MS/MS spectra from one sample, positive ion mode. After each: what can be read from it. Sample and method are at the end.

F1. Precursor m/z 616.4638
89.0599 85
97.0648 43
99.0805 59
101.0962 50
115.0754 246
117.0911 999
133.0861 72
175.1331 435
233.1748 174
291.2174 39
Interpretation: Peaks explained: 233.1748 C12H25O4+, 175.1331 C9H19O3+, 117.0911 C6H13O2+, 115.0754 C6H11O2+. [M+NH4]+ of C30H62O11: PPG (10), CC(O)COC(C)COC(C)COC(C)COC(C)COC(C)COC(C)COC(C)COC(C)COC(C)CO, or an isomer much like it. Likely class: Organooxygen compounds. Elutes at 9.3 min.
Possible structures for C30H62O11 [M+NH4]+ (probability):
- PPG (10), CC(O)COC(C)COC(C)COC(C)COC(C)COC(C)COC(C)COC(C)COC(C)COC(C)CO 47%
- CC(O)COC(C)COC(C)COC(C)COC(C)COCC(C)OCC(C)OCC(C)OCC(C)OCC(C)O 10%
- other 43%

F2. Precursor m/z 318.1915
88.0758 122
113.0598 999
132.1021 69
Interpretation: Ion C15H28NO6+, likely [M+NH4]+ of C15H24O6; structure open. Elutes at 9.3 min.

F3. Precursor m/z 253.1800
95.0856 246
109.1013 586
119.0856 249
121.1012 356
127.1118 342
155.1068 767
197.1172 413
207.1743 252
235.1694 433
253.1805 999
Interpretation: Ion formula C15H25O3+; adduct and structure open. Elutes at 9.3 min.

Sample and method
Source given for the study: environmental samples
Instrument: Q Exactive
Study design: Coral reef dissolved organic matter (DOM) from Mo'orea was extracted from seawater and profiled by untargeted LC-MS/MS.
Material: seawater DOM (PPL extract)
Method: Q Exactive LC-MS/MS, PPL extract
Setting: coral reef, Mo'orea
Dataset: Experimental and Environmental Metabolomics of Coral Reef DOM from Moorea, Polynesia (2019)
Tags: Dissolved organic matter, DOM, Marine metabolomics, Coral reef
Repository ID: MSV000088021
